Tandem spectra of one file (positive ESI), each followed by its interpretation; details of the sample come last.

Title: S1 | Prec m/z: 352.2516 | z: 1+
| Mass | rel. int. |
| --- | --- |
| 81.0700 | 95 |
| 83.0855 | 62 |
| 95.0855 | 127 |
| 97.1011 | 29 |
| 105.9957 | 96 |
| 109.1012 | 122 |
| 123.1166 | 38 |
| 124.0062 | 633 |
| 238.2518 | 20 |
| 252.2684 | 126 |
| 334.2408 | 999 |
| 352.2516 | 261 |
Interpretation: Fragments: 334.2408 C17H36NO3S+, 252.2684 C17H34N+, 124.0062 C2H6NO3S+, 109.1012 C8H13+, 105.9957 C2H4NO2S+, 95.0855 C7H11+. C17H38NO4S+; most likely C17H37NO4S as [M+H]+. No structure assigned. Confidence 0.99. RT 271 s.
Chance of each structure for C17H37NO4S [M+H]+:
0.30 Capnine, CC(C)CCCCCCCCCCCC(O)C(N)CS(=O)(=O)O
0.08 CCCCCCCCCCCCCCC(O)C(N)CS(=O)(=O)O (in silico)
0.62 not listed

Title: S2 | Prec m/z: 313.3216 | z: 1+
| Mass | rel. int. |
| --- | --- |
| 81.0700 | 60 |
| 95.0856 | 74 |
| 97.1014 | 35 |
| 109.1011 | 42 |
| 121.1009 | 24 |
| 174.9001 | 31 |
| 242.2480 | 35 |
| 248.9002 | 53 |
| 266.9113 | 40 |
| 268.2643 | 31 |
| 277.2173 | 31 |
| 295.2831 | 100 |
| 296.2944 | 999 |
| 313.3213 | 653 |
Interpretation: C19H41N2O+; most likely C19H40N2O as [M+H]+. No structure assigned. Confidence 0.94. RT 272 s.

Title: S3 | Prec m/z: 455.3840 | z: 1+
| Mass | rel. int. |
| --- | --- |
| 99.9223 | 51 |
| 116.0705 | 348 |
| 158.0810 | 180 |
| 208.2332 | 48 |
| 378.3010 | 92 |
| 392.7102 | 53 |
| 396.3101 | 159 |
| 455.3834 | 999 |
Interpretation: Composition C26H51N2O4+; not identified further. Class: Carboxylic acids and derivatives. Confidence 1.00. RT 273 s.

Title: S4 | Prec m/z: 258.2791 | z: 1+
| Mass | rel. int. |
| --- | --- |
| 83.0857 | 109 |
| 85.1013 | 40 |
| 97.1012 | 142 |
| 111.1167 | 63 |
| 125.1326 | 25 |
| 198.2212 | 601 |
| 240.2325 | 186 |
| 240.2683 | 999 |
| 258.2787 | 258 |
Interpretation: C16H36NO+; most likely C16H35NO as [M+H]+. No structure assigned. Confidence 0.93. RT 275 s.

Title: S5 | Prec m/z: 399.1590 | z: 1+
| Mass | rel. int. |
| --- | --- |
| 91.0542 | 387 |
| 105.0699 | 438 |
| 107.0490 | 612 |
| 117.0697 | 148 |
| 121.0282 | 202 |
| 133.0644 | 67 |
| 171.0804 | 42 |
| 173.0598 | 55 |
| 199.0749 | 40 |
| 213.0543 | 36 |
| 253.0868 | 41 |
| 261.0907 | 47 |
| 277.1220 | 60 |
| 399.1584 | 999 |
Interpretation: C26H23O4+; most likely C26H22O4 as [M+H]+. No structure assigned. Confidence 0.95. RT 276 s.

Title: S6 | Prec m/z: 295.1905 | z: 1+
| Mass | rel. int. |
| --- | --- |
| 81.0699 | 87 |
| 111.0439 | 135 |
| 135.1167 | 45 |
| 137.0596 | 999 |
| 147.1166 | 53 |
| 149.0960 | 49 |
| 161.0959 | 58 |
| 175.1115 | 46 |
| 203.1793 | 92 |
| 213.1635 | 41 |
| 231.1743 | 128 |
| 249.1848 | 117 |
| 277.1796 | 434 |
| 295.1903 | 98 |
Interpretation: Composition C17H27O4+; not identified further. Confidence 0.99. RT 278 s.

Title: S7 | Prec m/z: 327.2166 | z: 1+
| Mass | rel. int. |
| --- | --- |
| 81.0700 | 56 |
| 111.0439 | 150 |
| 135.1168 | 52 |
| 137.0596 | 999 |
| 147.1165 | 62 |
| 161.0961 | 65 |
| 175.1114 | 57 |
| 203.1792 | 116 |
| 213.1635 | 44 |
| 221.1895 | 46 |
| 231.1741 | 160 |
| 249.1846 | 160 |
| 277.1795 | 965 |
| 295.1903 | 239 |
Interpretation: Fragment formulas: 295.1903 C17H27O4+, 277.1795 C17H25O3+, 137.0596 C8H9O2+. Composition C18H31O5+; not identified further. Confidence 0.98. RT 278 s.

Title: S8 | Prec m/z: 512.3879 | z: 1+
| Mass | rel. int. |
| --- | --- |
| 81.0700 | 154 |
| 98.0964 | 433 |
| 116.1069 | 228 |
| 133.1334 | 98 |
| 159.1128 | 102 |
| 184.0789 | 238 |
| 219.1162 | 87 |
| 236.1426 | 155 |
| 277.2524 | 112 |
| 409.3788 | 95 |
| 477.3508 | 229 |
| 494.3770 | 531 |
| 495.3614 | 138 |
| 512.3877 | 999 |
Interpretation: Formula C28H53N3O3S ([M+H]+), rings plus double bonds: 4. No structure assigned. RT 280 s.

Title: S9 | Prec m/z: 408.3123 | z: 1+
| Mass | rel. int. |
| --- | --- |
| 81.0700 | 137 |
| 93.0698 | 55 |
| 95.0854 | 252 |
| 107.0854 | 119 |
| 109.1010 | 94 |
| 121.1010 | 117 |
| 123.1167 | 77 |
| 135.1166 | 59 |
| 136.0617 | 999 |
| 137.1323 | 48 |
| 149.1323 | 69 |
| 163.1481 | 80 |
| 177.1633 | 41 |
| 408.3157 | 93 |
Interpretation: C25H38N5+; most likely C25H37N5 as [M+H]+. No structure assigned. Confidence 0.87. RT 281 s.
Chance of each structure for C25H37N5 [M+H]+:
0.07 C=C1CCC2C(C)(C)CCCC2(C)C1CCC(C)=CCn1cnc2ncnc(N)c21 (in silico)
0.05 CC(C)=CCCC(C)=CCCC(C)=CCCC(C)=CCn1cnc2ncnc(N)c21
0.04 CC(=CCn1cnc2ncnc(N)c21)CCC1(C)C(C)CCC2(C)C(C)=CCCC21 (in silico)
0.03 CC(=CCn1cnc2ncnc(N)c21)CCC1(C)C2=CCCC(C)(C)C2CCC1C (in silico)
0.81 not listed

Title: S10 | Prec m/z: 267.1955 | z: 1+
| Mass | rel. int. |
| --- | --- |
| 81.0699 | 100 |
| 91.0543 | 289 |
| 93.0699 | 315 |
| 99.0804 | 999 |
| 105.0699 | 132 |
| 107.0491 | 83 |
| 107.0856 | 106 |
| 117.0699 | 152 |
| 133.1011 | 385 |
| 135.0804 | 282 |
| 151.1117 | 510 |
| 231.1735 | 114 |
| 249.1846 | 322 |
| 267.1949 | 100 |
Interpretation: Fragment formulas: 249.1846 C16H25O2+, 151.1117 C10H15O+, 133.1011 C10H13+, 99.0804 C6H11O+. Composition C16H27O3+; not identified further. Confidence 1.00. RT 283 s.

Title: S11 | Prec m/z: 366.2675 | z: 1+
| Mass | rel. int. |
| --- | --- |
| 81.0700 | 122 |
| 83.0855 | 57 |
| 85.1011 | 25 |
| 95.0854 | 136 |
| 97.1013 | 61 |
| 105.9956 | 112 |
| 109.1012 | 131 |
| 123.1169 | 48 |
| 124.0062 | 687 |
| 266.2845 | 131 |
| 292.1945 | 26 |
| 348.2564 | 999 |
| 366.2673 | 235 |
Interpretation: Peaks explained: 348.2564 C18H38NO3S+, 124.0062 C2H6NO3S+, 95.0854 C7H11+. C18H40NO4S+; most likely C18H39NO4S as [M+H]+. No structure assigned. Class: Organic sulfonic acids and derivatives. Confidence 0.98. RT 283 s.
Chance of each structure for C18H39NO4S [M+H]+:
0.49 2-amino-3-hydroxy-octadecane-1-sulfonate, CCCCCCCCCCCCCCCC(O)C(N)CS(=O)(=O)O
0.51 not listed

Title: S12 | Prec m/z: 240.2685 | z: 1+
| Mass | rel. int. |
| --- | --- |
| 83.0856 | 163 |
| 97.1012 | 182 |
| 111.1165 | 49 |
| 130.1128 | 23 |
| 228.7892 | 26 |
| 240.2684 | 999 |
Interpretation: Composition C16H34N+; not identified further. Confidence 1.00. RT 285 s.

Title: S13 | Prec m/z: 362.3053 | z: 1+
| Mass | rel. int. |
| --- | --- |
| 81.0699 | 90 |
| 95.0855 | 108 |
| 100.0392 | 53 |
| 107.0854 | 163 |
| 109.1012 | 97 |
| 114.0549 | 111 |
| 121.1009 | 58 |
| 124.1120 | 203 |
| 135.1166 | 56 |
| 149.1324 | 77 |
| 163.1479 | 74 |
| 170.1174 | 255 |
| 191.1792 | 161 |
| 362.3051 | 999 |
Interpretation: Composition C23H40NO2+; not identified further. Confidence 0.99. RT 286 s.

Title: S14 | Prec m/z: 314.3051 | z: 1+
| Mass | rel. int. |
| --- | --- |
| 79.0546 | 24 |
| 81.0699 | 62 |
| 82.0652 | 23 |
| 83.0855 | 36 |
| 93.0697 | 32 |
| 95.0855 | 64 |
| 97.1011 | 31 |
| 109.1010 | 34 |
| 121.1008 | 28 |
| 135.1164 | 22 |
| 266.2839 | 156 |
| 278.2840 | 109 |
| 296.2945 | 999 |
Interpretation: C19H40NO2+; most likely C19H39NO2 as [M+H]+. No structure assigned. Confidence 0.97. RT 287 s.

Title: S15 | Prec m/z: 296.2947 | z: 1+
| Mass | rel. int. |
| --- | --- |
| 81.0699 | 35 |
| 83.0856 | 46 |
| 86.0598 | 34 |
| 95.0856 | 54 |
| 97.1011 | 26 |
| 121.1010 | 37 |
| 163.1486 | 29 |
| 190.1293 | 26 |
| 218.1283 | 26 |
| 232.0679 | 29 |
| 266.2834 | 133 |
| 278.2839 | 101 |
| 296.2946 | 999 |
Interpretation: Composition C19H38NO+; not identified further. Confidence 0.99. May be an in-source fragment of S14. RT 288 s.

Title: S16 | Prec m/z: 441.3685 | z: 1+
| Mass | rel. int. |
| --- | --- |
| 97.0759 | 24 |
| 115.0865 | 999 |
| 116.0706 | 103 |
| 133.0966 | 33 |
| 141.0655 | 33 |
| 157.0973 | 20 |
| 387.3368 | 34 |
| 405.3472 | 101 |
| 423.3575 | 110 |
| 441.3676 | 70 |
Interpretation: C25H49N2O4+; most likely C25H48N2O4 as [M+H]+. No structure assigned. Class: Carboxylic acids and derivatives. Confidence 0.94. RT 289 s.

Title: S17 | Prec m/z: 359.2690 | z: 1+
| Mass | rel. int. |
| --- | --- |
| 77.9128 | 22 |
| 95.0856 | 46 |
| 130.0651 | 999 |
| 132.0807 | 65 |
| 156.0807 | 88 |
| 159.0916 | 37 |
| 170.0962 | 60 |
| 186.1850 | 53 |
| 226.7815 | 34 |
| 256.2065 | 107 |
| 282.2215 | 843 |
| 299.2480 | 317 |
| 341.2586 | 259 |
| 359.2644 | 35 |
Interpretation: C22H35N2O2+; most likely C22H34N2O2 as [M+H]+. No structure assigned. Confidence 0.99. RT 291 s.
Chance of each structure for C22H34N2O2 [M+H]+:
0.20 CCCCCCCCCC(O)C(Cc1c[nH]c2ccccc12)NC(C)=O (in silico)
0.80 not listed

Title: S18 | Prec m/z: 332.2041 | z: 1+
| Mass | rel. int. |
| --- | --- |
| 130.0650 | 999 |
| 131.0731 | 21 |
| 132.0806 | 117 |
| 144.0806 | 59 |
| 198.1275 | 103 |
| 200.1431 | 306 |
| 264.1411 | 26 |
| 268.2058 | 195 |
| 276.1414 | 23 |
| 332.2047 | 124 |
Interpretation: Ion formula probably C20H30NOS+. Confidence 0.64. RT 291 s.

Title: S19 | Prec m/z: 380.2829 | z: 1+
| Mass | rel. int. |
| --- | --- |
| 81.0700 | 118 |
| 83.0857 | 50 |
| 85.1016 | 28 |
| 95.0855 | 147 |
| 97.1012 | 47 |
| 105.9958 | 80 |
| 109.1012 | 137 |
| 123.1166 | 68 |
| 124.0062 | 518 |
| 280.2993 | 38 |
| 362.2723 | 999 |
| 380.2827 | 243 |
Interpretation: C19H42NO4S+; most likely C19H41NO4S as [M+H]+. No structure assigned. Class: Organic sulfonic acids and derivatives. Confidence 0.98. RT 293 s.
Chance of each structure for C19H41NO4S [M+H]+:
0.09 CCCCCCCCCCCCCCCCC(O)C(N)CS(=O)(=O)O (in silico)
0.03 CCCCCCCCCCCCCCCC(O)CC(N)CS(=O)(=O)O (in silico)
0.88 not listed

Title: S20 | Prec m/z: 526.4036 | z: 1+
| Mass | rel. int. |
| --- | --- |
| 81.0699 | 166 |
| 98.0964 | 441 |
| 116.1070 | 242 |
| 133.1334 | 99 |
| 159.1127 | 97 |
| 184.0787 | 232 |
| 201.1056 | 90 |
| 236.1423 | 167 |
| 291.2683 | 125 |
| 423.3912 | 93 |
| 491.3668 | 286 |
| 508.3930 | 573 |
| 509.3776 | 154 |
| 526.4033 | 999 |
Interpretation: Formula C29H55N3O3S ([M+H]+), rings plus double bonds: 4. No structure assigned. RT 293 s.

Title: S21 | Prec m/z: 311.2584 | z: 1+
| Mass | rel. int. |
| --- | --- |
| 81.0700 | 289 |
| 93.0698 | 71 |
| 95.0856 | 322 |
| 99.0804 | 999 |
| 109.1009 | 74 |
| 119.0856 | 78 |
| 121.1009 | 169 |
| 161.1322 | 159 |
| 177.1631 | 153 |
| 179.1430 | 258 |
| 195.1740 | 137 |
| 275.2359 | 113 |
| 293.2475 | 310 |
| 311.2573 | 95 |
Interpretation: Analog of FA 18:2;O; mass difference +14.0157, +CH2. Likely C19H34O3, observed as [M+H]+. The scaffold is a hypothesis. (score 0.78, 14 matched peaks). RT 296 s.

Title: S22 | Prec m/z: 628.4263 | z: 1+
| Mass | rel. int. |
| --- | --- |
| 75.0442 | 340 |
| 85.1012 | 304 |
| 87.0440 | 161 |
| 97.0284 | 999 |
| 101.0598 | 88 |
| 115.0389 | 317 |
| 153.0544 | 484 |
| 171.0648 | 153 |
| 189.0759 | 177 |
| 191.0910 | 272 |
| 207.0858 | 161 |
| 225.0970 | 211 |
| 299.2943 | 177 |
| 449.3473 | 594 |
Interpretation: Assigned ions: 449.3473 C24H49O7+, 153.0544 C8H9O3+, 115.0389 C5H7O3+, 97.0284 C5H5O2+, 85.1012 C6H13+, 75.0442 C3H7O2+. C30H62NO12+; most likely C30H58O12 as [M+NH4]+. No structure assigned. Confidence 0.99. RT 297 s.

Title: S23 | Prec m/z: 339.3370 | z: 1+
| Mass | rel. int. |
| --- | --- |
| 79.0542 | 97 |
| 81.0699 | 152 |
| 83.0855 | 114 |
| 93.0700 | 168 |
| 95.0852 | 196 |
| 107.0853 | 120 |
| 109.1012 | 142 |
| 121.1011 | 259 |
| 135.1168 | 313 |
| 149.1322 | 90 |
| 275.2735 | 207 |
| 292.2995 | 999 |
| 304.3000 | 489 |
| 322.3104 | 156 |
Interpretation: Main product ions: 304.3000 C21H38N+, 292.2995 C20H38N+, 275.2735 C20H35+, 135.1168 C10H15+, 121.1011 C9H13+, 95.0852 C7H11+. C21H43N2O+; most likely C21H42N2O as [M+H]+. No structure assigned. Confidence 0.94. RT 302 s.

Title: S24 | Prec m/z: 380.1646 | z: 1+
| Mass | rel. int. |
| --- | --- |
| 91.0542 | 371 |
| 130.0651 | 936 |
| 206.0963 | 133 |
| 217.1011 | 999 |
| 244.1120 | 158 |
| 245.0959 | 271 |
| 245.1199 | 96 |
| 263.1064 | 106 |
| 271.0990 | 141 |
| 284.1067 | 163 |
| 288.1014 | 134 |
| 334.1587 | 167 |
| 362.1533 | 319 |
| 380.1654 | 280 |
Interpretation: Composition C26H22NO2+; not identified further. Confidence 0.98. RT 305 s.

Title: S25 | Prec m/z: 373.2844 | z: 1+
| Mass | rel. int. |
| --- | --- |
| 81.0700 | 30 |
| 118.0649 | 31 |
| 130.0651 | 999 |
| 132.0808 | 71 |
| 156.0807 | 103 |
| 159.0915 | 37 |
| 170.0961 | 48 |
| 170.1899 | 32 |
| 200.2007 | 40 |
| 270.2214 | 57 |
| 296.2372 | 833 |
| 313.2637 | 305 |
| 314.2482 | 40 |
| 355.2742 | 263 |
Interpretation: Fragments: 355.2742 C23H35N2O+, 313.2637 C21H33N2+, 296.2372 C21H30N+, 156.0807 C11H10N+, 132.0808 C9H10N+, 130.0651 C9H8N+. C23H37N2O2+; most likely C23H36N2O2 as [M+H]+. No structure assigned. Class: Indoles and derivatives. Confidence 0.97. RT 306 s.
Chance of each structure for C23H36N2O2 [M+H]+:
0.20 CCCCCCCCCCC(O)C(Cc1c[nH]c2ccccc12)NC(C)=O (in silico)
0.80 not listed

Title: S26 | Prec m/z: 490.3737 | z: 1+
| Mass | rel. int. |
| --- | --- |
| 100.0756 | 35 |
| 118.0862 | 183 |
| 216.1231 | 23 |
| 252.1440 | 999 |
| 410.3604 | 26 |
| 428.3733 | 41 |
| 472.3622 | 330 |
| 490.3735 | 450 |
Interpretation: Ion formula probably C26H52NO7+. Confidence 0.90. RT 306 s.

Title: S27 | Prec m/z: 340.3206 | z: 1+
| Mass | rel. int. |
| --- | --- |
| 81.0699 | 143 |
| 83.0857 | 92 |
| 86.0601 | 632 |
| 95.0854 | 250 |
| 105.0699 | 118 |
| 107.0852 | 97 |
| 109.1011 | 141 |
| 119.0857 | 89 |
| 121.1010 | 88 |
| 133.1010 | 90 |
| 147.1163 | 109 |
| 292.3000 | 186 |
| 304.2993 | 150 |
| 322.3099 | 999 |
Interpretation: C21H42NO2+; most likely C21H41NO2 as [M+H]+. No structure assigned. Confidence 0.89. RT 307 s.

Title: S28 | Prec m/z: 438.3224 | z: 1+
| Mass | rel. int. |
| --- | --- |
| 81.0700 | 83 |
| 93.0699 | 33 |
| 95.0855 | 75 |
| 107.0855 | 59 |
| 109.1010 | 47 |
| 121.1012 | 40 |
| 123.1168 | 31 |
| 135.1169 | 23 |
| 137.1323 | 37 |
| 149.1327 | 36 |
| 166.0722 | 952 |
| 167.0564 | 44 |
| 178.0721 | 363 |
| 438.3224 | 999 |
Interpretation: C26H40N5O+; most likely C26H39N5O as [M+H]+. No structure assigned. Confidence 0.98. RT 308 s.
Chance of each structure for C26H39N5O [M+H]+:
0.14 C=C1CCC2C(C)(C)CCCC2(C)C1CCC(C)=CCn1c(=O)n(C)c2ncnc(N)c21
0.09 CC(=CCn1c(=O)n(C)c2ncnc(N)c21)CCC1(C)C(C)CCC2(C)C(C)=CCCC21
0.04 C=C1CCC2C(C)(C)CCCC2(C)C1CCC(C)=CCn1c[n+](C)c2ncnc(N[O-])c21
0.73 not listed

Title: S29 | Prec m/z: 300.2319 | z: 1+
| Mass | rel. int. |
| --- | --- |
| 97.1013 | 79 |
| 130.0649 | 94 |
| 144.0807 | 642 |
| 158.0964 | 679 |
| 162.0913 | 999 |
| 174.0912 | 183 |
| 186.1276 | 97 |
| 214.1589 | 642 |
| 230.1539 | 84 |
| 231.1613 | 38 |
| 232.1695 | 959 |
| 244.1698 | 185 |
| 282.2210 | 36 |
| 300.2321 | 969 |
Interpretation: Fragments: 232.1695 C15H22NO+, 162.0913 C10H12NO+, 158.0964 C11H12N+, 144.0807 C10H10N+. Composition C20H30NO+; not identified further. Confidence 0.94. RT 309 s.

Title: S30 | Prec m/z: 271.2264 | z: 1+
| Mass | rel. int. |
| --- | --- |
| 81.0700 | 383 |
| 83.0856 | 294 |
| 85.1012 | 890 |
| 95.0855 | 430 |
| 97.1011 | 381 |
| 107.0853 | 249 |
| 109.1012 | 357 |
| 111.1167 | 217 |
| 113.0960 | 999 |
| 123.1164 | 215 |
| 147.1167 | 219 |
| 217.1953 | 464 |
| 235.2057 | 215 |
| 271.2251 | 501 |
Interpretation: C16H31O3+; most likely C16H30O3 as [M+H]+. No structure assigned. Confidence 0.94. RT 309 s.
Chance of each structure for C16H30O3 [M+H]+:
0.27 10-keto palmitic acid, CCCCCCC(=O)CCCCCCCCC(=O)O
0.73 not listed

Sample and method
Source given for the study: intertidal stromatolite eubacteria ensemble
Mass spectrometer: Q Exactive
Preparation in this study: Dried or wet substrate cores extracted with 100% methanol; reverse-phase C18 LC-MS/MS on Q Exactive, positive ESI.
Sample metadata: setting: Lower of pool; extract: methanol (100%); time: day 2; method: C18 reverse phase, positive ESI, Q Exactive; core depth: bottom; material: stromatolite substrate core
Title: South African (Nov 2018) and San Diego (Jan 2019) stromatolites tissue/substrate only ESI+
